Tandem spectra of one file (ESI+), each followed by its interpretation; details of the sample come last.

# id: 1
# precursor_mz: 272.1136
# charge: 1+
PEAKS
84.0442=1.00 <C4H6NO+ loss of C8H12O5>
162.0762=0.34 <C6H12NO4+ loss of C6H6O2>
72.0442=0.29 <C3H6NO+>
144.0656=0.29 <C6H10NO3+ loss of C6H8O3>
60.0443=0.28 <C2H6NO+>
56.0494=0.21 <C3H6N+>
69.0333=0.20 <C4H5O+>
126.0550=0.14 <C6H8NO2+ loss of C6H10O4>
98.0600=0.12 <C5H8NO+ loss of C7H10O5>
97.0281=0.12 <C5H5O2+ loss of C7H13NO4>
86.0599=0.11 <C4H8NO+ loss of C8H10O5>
114.0549=0.10 <C5H8NO2+ loss of C7H10O4>
68.0493=0.10 <C4H6N+>
96.0443=0.08 <C5H6NO+ loss of C7H12O5>
70.0650=0.07 <C4H8N+>
85.0282=0.07 <C4H5O2+ loss of C8H13NO4>
81.0334=0.05 <C5H5O+ loss of C7H13NO5>
80.0494=0.04 <C5H6N+ loss of C7H12O6>
Annotation: Ion formula C12H18NO6+; adduct and structure open. Likely class: Organooxygen compounds. Retention 137 s.

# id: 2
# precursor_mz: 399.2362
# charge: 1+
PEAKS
158.0925=1.00 <C6H12N3O2+>
175.1192=0.66 <C6H15N4O2+>
70.0651=0.53 <C4H8N+>
399.2357=0.47 <C17H31N6O5+ (precursor)>
197.1286=0.46 <C10H17N2O2+>
116.0706=0.45 <C5H10NO2+>
86.0964=0.31 <C5H12N+>
112.0869=0.19 <C5H10N3+>
115.0866=0.19 <C5H11N2O+>
129.0658=0.09 <C5H9N2O2+>
141.0662=0.08 <C6H9N2O2+>
113.0711=0.07 <C5H9N2O+>
84.0444=0.06 <C4H6NO+>
130.0977=0.06 <C5H12N3O+>
271.1760=0.05 <C12H23N4O3+ loss of C5H8N2O2>
Annotation: C17H31N6O5+; most likely C17H30N6O5 as [M+H]+. No structure assigned. Likely class: Polypeptides. Retention 140 s.
Ranked candidates for C17H30N6O5 [M+H]+: CC(C)CC(NC(=O)C1CCC(=O)N1)C(=O)NC(CCCN=C(N)N)C(=O)O, p=0.45; Pyroglutamylisoleucylarginine, CCC(C)C(NC(=O)C1CCC(=O)N1)C(=O)NC(CCCN=C(N)N)C(=O)O, p=0.12; not listed, p=0.43

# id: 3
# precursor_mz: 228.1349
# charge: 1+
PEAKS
141.1021=1.00 <C7H13N2O+ loss of C3H5NO2>
85.0394=0.81 <C3H5N2O+ loss of C7H13NO2>
113.1071=0.58 <C6H13N2+ loss of C4H5NO3>
96.0805=0.35 <C6H10N+ loss of C4H8N2O3>
211.1080=0.22 <C10H15N2O3+ loss of NH3>
113.0344=0.13 <C4H5N2O2+ loss of C6H13NO>
73.0394=0.13 <C2H5N2O+ loss of C8H13NO2>
69.0696=0.12 <C5H9+ loss of C5H9N3O3>
86.0962=0.09 <C5H12N+ loss of C5H6N2O3>
124.0755=0.09 <C7H10NO+ loss of C3H8N2O2>
84.0805=0.06 <C5H10N+ loss of C5H8N2O3>
98.0962=0.04 <C6H12N+ loss of C4H6N2O3>
Annotation: C10H18N3O3+; most likely C10H17N3O3 as [M+H]+. No structure assigned. Likely class: Carboxylic acids and derivatives. Retention 141 s.
Ranked candidates for C10H17N3O3 [M+H]+: Cordycedipeptide A, CCC(C)C1NC(=O)C(CC(N)=O)NC1=O, p=0.38; CC(C)CC1NC(=O)C(CC(N)=O)NC1=O, p=0.18; not listed, p=0.44

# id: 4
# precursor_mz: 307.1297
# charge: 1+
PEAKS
153.0547=1.00 <C8H9O3+ loss of C7H10N2O2>
70.0649=0.35 <C4H8N+>
139.0866=0.16 <C7H11N2O+ loss of C8H8O4>
165.0548=0.16 <C9H9O3+ loss of C6H10N2O2>
182.0816=0.15 <C9H12NO3+ loss of C6H7NO2>
167.0817=0.06 <C8H11N2O2+ loss of C7H8O3>
133.0291=0.05 <C8H5O2+ loss of C7H14N2O3>
155.0818=0.05 <C7H11N2O2+ loss of C8H8O3>
137.0596=0.05 <C8H9O2+ loss of C7H10N2O3>
164.0712=0.04 <C9H10NO2+ loss of C6H9NO3>
Annotation: C15H19N2O5+; most likely C15H18N2O5 as [M+H]+. No structure assigned. Likely class: Carboxylic acids and derivatives. Retention 141 s.

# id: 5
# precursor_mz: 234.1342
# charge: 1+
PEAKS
86.0599=1.00 <C4H8NO+ loss of C6H12O4>
87.0439=0.25 <C4H7O2+ loss of C6H13NO3>
104.0705=0.21 <C4H10NO2+ loss of C6H10O3>
69.0334=0.09 <C4H5O+ loss of C6H15NO4>
130.0501=0.08 <C5H8NO3+ loss of C5H12O2>
67.0540=0.06 <C5H7+ loss of C5H13NO5>
85.0646=0.05 <C5H9O+ loss of C5H11NO4>
70.0649=0.05
Annotation: Neutral formula C10H19NO5 ([M+H]+); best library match Hopantenic acid, SMILES CC(C)(CO)C(O)C(=O)NCCCC(=O)O. Isomers are not excluded. Class: Organic acids and derivatives > Carboxylic acids and derivatives. Retention 143 s.

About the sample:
Sample origin: Burkholderia
Mass spectrometer: Orbitrap ID-X
Preparation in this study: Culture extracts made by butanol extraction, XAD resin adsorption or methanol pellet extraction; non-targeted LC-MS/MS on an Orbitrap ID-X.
Run details: extract: butanol; method: Orbitrap ID-X LC-MS/MS; medium: M20
Dataset: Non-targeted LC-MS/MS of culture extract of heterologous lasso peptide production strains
